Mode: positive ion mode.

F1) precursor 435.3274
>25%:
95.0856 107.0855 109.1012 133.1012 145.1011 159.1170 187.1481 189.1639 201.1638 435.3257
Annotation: The ion is C30H43O2+. Observed at 4.6 min.
Assigned peaks: 95.0856: C7H11+ | 107.0855: C8H11+ | 109.1012: C8H13+ | 145.1011: C11H13+ | 159.1170: C12H15+ | 187.1481: C14H19+ | 189.1639: C14H21+ | 201.1638: C15H21+ | 435.3257: C30H43O2+ precursor

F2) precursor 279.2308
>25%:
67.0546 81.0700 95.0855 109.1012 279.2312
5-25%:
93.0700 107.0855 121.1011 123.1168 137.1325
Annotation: The ion is C18H31O2+. Likely class: Fatty Acyls. Observed at 4.4 min.
Assigned peaks: 67.0546: C5H7+ | 81.0700: C6H9+ | 93.0700: C7H9+ | 95.0855: C7H11+ | 107.0855: C8H11+ | 109.1012: C8H13+ | 123.1168: C9H15+ | 137.1325: C10H17+ | 279.2312: C18H31O2+ precursor

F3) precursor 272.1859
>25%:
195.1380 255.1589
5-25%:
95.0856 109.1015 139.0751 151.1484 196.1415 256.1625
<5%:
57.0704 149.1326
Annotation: The ion is C14H26NO4+. Observed at 4.2 min.
Assigned peaks: 57.0704: C4H9+ | 95.0856: C7H11+ | 109.1015: C8H13+ | 139.0751: C8H11O2+ | 149.1326: C11H17+ | 151.1484: C11H19+ | 195.1380: C12H19O2+ | 255.1589: C14H23O4+

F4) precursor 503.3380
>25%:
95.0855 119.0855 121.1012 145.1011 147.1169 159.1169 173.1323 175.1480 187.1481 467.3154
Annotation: Level 3: C30H46O6 | [M+H]+ | ilexgeninA or isomer | CC1CCC2(C(=O)O)CCC3(C)C(=CCC4C5(C)CCC(O)C(C)(C(=O)O)C5CCC43C)C2C1(C)O. Observed at 4.5 min.
Assigned peaks: 95.0855: C7H11+ | 119.0855: C9H11+ | 145.1011: C11H13+ | 147.1169: C11H15+ | 159.1169: C12H15+ | 173.1323: C13H17+ | 175.1480: C13H19+ | 187.1481: C14H19+ | 467.3154: C30H43O4+

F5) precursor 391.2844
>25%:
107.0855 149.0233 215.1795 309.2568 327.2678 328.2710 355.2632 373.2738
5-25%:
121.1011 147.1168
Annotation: Neutral formula C24H38O4 ([M+H]+); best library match 12-Ketolithocholic acid, SMILES C12CCC3CC(O)CCC3(C)C1CC(=O)C1(C)C(C(C)CCC(=O)O)CCC21. Observed at 4.4 min.
Assigned peaks: 107.0855: C8H11+ | 147.1168: C11H15+ | 215.1795: C16H23+ | 309.2568: C23H33+ | 327.2678: C23H35O+ | 355.2632: C24H35O2+ | 373.2738: C24H37O3+

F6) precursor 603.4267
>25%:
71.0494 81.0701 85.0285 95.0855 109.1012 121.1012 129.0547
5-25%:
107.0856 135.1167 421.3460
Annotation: The ion is C36H59O7+. Observed at 4.5 min.
Assigned peaks: 71.0494: C4H7O+ | 81.0701: C6H9+ | 85.0285: C4H5O2+ | 95.0855: C7H11+ | 107.0856: C8H11+ | 109.1012: C8H13+ | 129.0547: C6H9O3+ | 135.1167: C10H15+ | 421.3460: C30H45O+

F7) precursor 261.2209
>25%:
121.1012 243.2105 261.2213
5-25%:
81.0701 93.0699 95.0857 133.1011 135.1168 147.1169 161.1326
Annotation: The ion is C18H29O+. Observed at 4.6 min.
Assigned peaks: 81.0701: C6H9+ | 93.0699: C7H9+ | 95.0857: C7H11+ | 135.1168: C10H15+ | 147.1169: C11H15+ | 161.1326: C12H17+ | 243.2105: C18H27+ | 261.2213: C18H29O+ precursor

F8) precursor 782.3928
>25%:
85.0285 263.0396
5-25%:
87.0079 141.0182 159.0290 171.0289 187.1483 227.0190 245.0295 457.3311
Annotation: Likely formula C39H56O15 ([M+NH4]+, ion C39H60NO15+). Observed at 4.5 min.
Assigned peaks: 85.0285: C4H5O2+ | 87.0079: C3H3O3+ | 141.0182: C6H5O4+ | 159.0290: C6H7O5+ | 171.0289: C7H7O5+ | 187.1483: C14H19+ | 227.0190: C9H7O7+ | 245.0295: C9H9O8+ | 263.0396: C9H11O9+ | 457.3311: C29H45O4+

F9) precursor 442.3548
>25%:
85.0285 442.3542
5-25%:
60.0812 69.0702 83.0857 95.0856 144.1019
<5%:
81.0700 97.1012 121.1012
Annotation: acylcarnitine; CAR 18:1;O; C25H47NO5; [M+H]+. Only the carbons, unsaturation and extra oxygens of the chain are known. Observed at 4.5 min.
Assigned peaks: 60.0812: C3H10N+ | 69.0702: C5H9+ | 81.0700: C6H9+ | 83.0857: C6H11+ | 85.0285: C4H5O2+ | 95.0856: C7H11+ | 97.1012: C7H13+ | 144.1019: C7H14NO2+ | 442.3542: C25H48NO5+ precursor

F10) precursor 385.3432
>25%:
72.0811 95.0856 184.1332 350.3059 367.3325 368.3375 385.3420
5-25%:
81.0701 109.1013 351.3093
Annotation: Likely formula C22H44N2O3 ([M+H]+, ion C22H45N2O3+). Observed at 4.2 min.
Assigned peaks: 72.0811: C4H10N+ | 81.0701: C6H9+ | 95.0856: C7H11+ | 109.1013: C8H13+ | 184.1332: C10H18NO2+ | 350.3059: C22H40NO2+ | 367.3325: C22H43N2O2+ | 385.3420: C22H45N2O3+ precursor

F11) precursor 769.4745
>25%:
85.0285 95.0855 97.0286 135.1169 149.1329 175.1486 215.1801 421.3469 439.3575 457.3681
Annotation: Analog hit: Cauloside C | CC1(C)CCC2(C(=O)O)CCC3(C)C(=CCC4C5(C)CCC(OC6OCC(O)C(O)C6OC6OC(CO)C(O)C(O)C6O)C(C)(CO)C5CCC43C)C2C1 | [M+H]+ | delta +2.0157 | +H2. Ion C41H69O13+, neutral C41H68O13. The link is tentative. Observed at 4.1 min.
Assigned peaks: 85.0285: C4H5O2+ | 95.0855: C7H11+ | 97.0286: C5H5O2+ | 135.1169: C10H15+ | 149.1329: C11H17+ | 175.1486: C13H19+ | 215.1801: C16H23+ | 439.3575: C30H47O2+ | 457.3681: C30H49O3+

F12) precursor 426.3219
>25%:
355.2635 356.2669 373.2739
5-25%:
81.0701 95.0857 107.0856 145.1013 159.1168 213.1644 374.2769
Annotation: Formula C24H40O5, ion [M+NH4]+. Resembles cholic acid (CC(CCC(=O)O)C1CCC2C3C(O)CC4CC(O)CCC4(C)C3CC(O)C12C) but not peak for peak; possibly an isomer. Observed at 4.3 min.
Assigned peaks: 81.0701: C6H9+ | 95.0857: C7H11+ | 107.0856: C8H11+ | 145.1013: C11H13+ | 159.1168: C12H15+ | 213.1644: C16H21+ | 355.2635: C24H35O2+ | 373.2739: C24H37O3+

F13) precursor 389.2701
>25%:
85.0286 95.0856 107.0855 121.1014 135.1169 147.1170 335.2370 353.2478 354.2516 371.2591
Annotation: The ion is C24H37O4+. Observed at 4.2 min.
Assigned peaks: 85.0286: C4H5O2+ | 95.0856: C7H11+ | 107.0855: C8H11+ | 135.1169: C10H15+ | 147.1170: C11H15+ | 335.2370: C24H31O+ | 353.2478: C24H33O2+ | 371.2591: C24H35O3+

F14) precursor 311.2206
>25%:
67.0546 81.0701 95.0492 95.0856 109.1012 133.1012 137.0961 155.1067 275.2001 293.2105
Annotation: The ion is C18H31O4+. Observed at 4.7 min.
Assigned peaks: 67.0546: C5H7+ | 81.0701: C6H9+ | 95.0492: C6H7O+ | 95.0856: C7H11+ | 109.1012: C8H13+ | 137.0961: C9H13O+ | 155.1067: C9H15O2+ | 275.2001: C18H27O2+ | 293.2105: C18H29O3+

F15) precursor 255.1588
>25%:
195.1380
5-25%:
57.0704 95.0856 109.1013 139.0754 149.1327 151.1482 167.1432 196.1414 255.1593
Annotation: Likely formula C14H22O4 ([M+H]+, ion C14H23O4+). Observed at 4.2 min.
Assigned peaks: 57.0704: C4H9+ | 95.0856: C7H11+ | 109.1013: C8H13+ | 139.0754: C8H11O2+ | 149.1327: C11H17+ | 151.1482: C11H19+ | 167.1432: C11H19O+ | 195.1380: C12H19O2+ | 255.1593: C14H23O4+ precursor

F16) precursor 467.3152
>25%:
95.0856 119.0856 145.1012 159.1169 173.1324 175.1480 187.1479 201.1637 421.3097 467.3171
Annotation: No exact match. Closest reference: Asiatic Acid, CC1CCC2(C(=O)O)CCC3(C)C(=CCC4C5(C)CC(O)C(O)C(C)(CO)C5CCC43C)C2C1C ([M+H-H2O]+ 471.3469), shifted by -4.0313 (-H4). That gives C30H43O4+. The formula is firmer than the structure. Observed at 4.4 min.
Assigned peaks: 95.0856: C7H11+ | 119.0856: C9H11+ | 145.1012: C11H13+ | 159.1169: C12H15+ | 173.1324: C13H17+ | 175.1480: C13H19+ | 187.1479: C14H19+ | 201.1637: C15H21+ | 421.3097: C29H41O2+ | 467.3171: C30H43O4+ precursor

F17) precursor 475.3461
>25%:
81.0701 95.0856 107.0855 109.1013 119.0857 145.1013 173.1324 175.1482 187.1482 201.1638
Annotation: Likely formula C29H46O5 ([M+H]+, ion C29H47O5+). Observed at 4.3 min.
Assigned peaks: 81.0701: C6H9+ | 95.0856: C7H11+ | 107.0855: C8H11+ | 109.1013: C8H13+ | 119.0857: C9H11+ | 145.1013: C11H13+ | 173.1324: C13H17+ | 175.1482: C13H19+ | 187.1482: C14H19+ | 201.1638: C15H21+

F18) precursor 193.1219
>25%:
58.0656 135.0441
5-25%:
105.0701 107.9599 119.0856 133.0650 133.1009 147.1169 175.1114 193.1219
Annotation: The ion is C12H17O2+. Observed at 4.4 min.
Assigned peaks: 105.0701: C8H9+ | 119.0856: C9H11+ | 133.0650: C9H9O+ | 135.0441: C8H7O2+ | 147.1169: C11H15+ | 175.1114: C12H15O+ | 193.1219: C12H17O2+ precursor

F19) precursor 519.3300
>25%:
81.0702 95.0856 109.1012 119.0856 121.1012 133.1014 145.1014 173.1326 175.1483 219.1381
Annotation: Likely formula C30H46O7 ([M+H]+, ion C30H47O7+). Observed at 4.1 min.
Assigned peaks: 81.0702: C6H9+ | 95.0856: C7H11+ | 109.1012: C8H13+ | 119.0856: C9H11+ | 145.1014: C11H13+ | 173.1326: C13H17+ | 175.1483: C13H19+ | 219.1381: C14H19O2+

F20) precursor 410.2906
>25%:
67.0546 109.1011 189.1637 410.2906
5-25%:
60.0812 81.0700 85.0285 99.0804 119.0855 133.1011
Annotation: Lipid: CAR 16:3;O (C23H39NO5, [M+H]+). The places of the oxygens and of any double bond are not determined. Observed at 4.5 min.
Assigned peaks: 60.0812: C3H10N+ | 67.0546: C5H7+ | 81.0700: C6H9+ | 85.0285: C4H5O2+ | 99.0804: C6H11O+ | 109.1011: C8H13+ | 119.0855: C9H11+ | 189.1637: C14H21+ | 410.2906: C23H40NO5+ precursor

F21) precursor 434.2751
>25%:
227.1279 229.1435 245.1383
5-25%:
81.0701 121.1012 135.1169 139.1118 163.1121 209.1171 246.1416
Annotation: Likely formula C21H36O8 ([M+NH4]+, ion C21H40NO8+). Observed at 4.2 min.
Assigned peaks: 81.0701: C6H9+ | 135.1169: C10H15+ | 139.1118: C9H15O+ | 163.1121: C11H15O+ | 209.1171: C12H17O3+ | 227.1279: C12H19O4+ | 229.1435: C12H21O4+ | 245.1383: C12H21O5+

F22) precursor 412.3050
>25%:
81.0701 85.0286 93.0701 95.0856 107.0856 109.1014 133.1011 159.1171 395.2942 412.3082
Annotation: Level 3: CAR 16:2;O | C23H41NO5 | [M+H]+. The places of the oxygens and of any double bond are not determined. Observed at 4.2 min.
Assigned peaks: 81.0701: C6H9+ | 85.0286: C4H5O2+ | 93.0701: C7H9+ | 95.0856: C7H11+ | 107.0856: C8H11+ | 109.1014: C8H13+ | 159.1171: C12H15+ | 412.3082: C23H42NO5+ precursor

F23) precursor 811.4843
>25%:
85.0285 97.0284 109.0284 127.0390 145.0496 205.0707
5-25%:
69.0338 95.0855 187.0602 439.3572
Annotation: Likely formula C43H70O14 ([M+H]+, ion C43H71O14+). Observed at 4.4 min.
Assigned peaks: 69.0338: C4H5O+ | 85.0285: C4H5O2+ | 95.0855: C7H11+ | 97.0284: C5H5O2+ | 109.0284: C6H5O2+ | 127.0390: C6H7O3+ | 145.0496: C6H9O4+ | 187.0602: C8H11O5+ | 205.0707: C8H13O6+ | 439.3572: C30H47O2+

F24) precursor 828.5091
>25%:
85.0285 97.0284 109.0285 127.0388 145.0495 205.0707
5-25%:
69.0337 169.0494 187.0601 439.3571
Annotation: Likely formula C43H70O14 ([M+NH4]+, ion C43H74NO14+). Observed at 4.4 min.
Assigned peaks: 69.0337: C4H5O+ | 85.0285: C4H5O2+ | 97.0284: C5H5O2+ | 109.0285: C6H5O2+ | 127.0388: C6H7O3+ | 145.0495: C6H9O4+ | 169.0494: C8H9O4+ | 187.0601: C8H11O5+ | 205.0707: C8H13O6+ | 439.3571: C30H47O2+

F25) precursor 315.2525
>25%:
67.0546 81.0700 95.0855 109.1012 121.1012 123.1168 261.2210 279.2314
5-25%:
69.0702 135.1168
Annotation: Likely formula C18H34O4 ([M+H]+, ion C18H35O4+). Observed at 4.6 min.
Structure candidates for C18H34O4 [M+H]+, most likely first: 18-hydroxy-(9,10)-epoxy-octadecanoate, O=C(O)CCCCCCCC1OC1CCCCCCCCO (10%) | not listed (90%)
Assigned peaks: 67.0546: C5H7+ | 69.0702: C5H9+ | 81.0700: C6H9+ | 95.0855: C7H11+ | 109.1012: C8H13+ | 123.1168: C9H15+ | 135.1168: C10H15+ | 261.2210: C18H29O+ | 279.2314: C18H31O2+

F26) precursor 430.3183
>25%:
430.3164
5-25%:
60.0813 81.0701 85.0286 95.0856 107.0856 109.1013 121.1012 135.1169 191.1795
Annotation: CAR 16:1;O2, C23H43NO6, [M+H]+; acylcarnitine by its class-specific fragments. Only the carbons, unsaturation and extra oxygens of the chain are known. Observed at 4.1 min.
Assigned peaks: 60.0813: C3H10N+ | 81.0701: C6H9+ | 85.0286: C4H5O2+ | 95.0856: C7H11+ | 107.0856: C8H11+ | 109.1013: C8H13+ | 135.1169: C10H15+ | 191.1795: C14H23+ | 430.3164: C23H44NO6+ precursor

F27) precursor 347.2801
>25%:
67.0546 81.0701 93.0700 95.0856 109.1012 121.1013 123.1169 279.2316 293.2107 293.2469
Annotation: Likely formula C19H38O5 ([M+H]+, ion C19H39O5+). Likely class: Fatty Acyls. Observed at 4.5 min.
Structure candidates for C19H38O5 [M+H]+, most likely first: methyl (9S,12S,13S)-9,12,13-trihydroxyoctadecanoate, CCCCCC(O)C(O)CCC(O)CCCCCCCC(=O)OC (30%) | methyl 9,10,13-trihydroxyoctadecanoate, CCCCCC(O)CCC(O)C(O)CCCCCCCC(=O)OC (5%) | methyl 9,10,12-trihydroxyoctadecanoate, CCCCCCC(O)CC(O)C(O)CCCCCCCC(=O)OC (3%) | CCCCCC(O)C(O)CC(O)CCCCCCCCC(=O)OC (in silico) (3%) | not listed (59%)
Assigned peaks: 67.0546: C5H7+ | 81.0701: C6H9+ | 93.0700: C7H9+ | 95.0856: C7H11+ | 109.1012: C8H13+ | 123.1169: C9H15+ | 279.2316: C18H31O2+ | 293.2469: C19H33O2+

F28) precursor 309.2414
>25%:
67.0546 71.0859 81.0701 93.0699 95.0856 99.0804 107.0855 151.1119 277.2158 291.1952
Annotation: The ion is C19H33O3+. Observed at 4.4 min.
Assigned peaks: 67.0546: C5H7+ | 71.0859: C5H11+ | 81.0701: C6H9+ | 93.0699: C7H9+ | 95.0856: C7H11+ | 99.0804: C6H11O+ | 107.0855: C8H11+ | 151.1119: C10H15O+ | 277.2158: C18H29O2+

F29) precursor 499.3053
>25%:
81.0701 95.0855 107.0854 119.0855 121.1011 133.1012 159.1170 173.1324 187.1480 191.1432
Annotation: The ion is C30H43O6+. Observed at 4.3 min.
Assigned peaks: 81.0701: C6H9+ | 95.0855: C7H11+ | 107.0854: C8H11+ | 119.0855: C9H11+ | 159.1170: C12H15+ | 173.1324: C13H17+ | 187.1480: C14H19+ | 191.1432: C13H19O+

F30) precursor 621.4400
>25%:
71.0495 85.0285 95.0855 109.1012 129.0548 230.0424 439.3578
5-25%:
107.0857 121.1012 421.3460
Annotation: Likely formula C36H60O8 ([M+H]+, ion C36H61O8+). Observed at 4.5 min.
Assigned peaks: 71.0495: C4H7O+ | 85.0285: C4H5O2+ | 95.0855: C7H11+ | 107.0857: C8H11+ | 109.1012: C8H13+ | 129.0548: C6H9O3+ | 230.0424: C9H10O7+• | 439.3578: C30H47O2+

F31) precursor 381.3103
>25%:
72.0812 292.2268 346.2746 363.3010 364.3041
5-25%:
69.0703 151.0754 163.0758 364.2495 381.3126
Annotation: Likely formula C22H40N2O3 ([M+H]+, ion C22H41N2O3+). Observed at 4.1 min.
Assigned peaks: 69.0703: C5H9+ | 72.0812: C4H10N+ | 151.0754: C9H11O2+ | 163.0758: C10H11O2+ | 292.2268: C18H30NO2+ | 346.2746: C22H36NO2+ | 363.3010: C22H39N2O2+ | 381.3126: C22H41N2O3+ precursor

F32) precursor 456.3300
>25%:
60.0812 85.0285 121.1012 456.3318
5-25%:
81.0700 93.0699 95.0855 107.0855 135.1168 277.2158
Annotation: acylcarnitine; CAR 18:2;O2; C25H45NO6; [M+H]+. Only the carbons, unsaturation and extra oxygens of the chain are known. Observed at 4.5 min.
Assigned peaks: 60.0812: C3H10N+ | 81.0700: C6H9+ | 85.0285: C4H5O2+ | 93.0699: C7H9+ | 95.0855: C7H11+ | 107.0855: C8H11+ | 135.1168: C10H15+ | 277.2158: C18H29O2+ | 456.3318: C25H46NO6+ precursor

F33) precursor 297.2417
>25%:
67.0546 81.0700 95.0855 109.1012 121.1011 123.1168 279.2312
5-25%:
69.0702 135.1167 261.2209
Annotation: The ion is C18H33O3+. Observed at 4.6 min.
Assigned peaks: 67.0546: C5H7+ | 69.0702: C5H9+ | 81.0700: C6H9+ | 95.0855: C7H11+ | 109.1012: C8H13+ | 123.1168: C9H15+ | 135.1167: C10H15+ | 261.2209: C18H29O+ | 279.2312: C18H31O2+

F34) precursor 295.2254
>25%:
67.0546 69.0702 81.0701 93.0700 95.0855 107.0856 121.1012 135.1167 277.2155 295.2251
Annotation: The ion is C18H31O3+. Observed at 4.4 min.
Assigned peaks: 67.0546: C5H7+ | 69.0702: C5H9+ | 81.0701: C6H9+ | 93.0700: C7H9+ | 95.0855: C7H11+ | 107.0856: C8H11+ | 135.1167: C10H15+ | 277.2155: C18H29O2+ | 295.2251: C18H31O3+ precursor

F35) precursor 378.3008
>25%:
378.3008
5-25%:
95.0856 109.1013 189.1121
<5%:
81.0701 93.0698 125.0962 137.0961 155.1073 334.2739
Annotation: The ion is C23H40NO3+. Observed at 4.1 min.
Assigned peaks: 81.0701: C6H9+ | 93.0698: C7H9+ | 95.0856: C7H11+ | 109.1013: C8H13+ | 125.0962: C8H13O+ | 137.0961: C9H13O+ | 155.1073: C9H15O2+ | 334.2739: C21H36NO2+ | 378.3008: C23H40NO3+ precursor

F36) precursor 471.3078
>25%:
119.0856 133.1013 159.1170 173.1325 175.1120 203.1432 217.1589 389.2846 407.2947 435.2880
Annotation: Likely formula C29H42O5 ([M+H]+, ion C29H43O5+). Observed at 4.2 min.
Assigned peaks: 119.0856: C9H11+ | 159.1170: C12H15+ | 173.1325: C13H17+ | 175.1120: C12H15O+ | 203.1432: C14H19O+ | 217.1589: C15H21O+ | 389.2846: C28H37O+ | 407.2947: C28H39O2+ | 435.2880: C29H39O3+

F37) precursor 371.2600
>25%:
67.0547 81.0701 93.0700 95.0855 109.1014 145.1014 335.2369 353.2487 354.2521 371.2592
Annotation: The ion is C24H35O3+. Likely class: Steroids and steroid derivatives. Observed at 4.2 min.
Assigned peaks: 67.0547: C5H7+ | 81.0701: C6H9+ | 93.0700: C7H9+ | 95.0855: C7H11+ | 109.1014: C8H13+ | 145.1014: C11H13+ | 335.2369: C24H31O+ | 353.2487: C24H33O2+ | 371.2592: C24H35O3+ precursor

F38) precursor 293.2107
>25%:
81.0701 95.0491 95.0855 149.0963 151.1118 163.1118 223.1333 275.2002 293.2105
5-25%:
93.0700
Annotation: The ion is C18H29O3+. Observed at 4.5 min.
Assigned peaks: 81.0701: C6H9+ | 93.0700: C7H9+ | 95.0491: C6H7O+ | 95.0855: C7H11+ | 149.0963: C10H13O+ | 151.1118: C10H15O+ | 163.1118: C11H15O+ | 223.1333: C13H19O3+ | 275.2002: C18H27O2+ | 293.2105: C18H29O3+ precursor

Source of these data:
Organism: Mus musculus
Instrument: Q Exactive
Preparation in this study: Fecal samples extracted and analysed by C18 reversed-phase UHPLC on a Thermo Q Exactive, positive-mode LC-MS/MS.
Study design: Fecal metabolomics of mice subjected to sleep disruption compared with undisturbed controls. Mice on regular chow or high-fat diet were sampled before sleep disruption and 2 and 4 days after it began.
Method: C18 RP UHPLC, Q Exactive, positive mode
Treatment: control (no sleep disruption)
Material: feces
Time: before sleep disruption
Latitude and longitude as deposited: 42.06 N, 87.67 W
Strain: C57BL/6N
Medium: regular chow diet
Project: ONR MouseStudy
Keywords: Sleep Disruption
Repository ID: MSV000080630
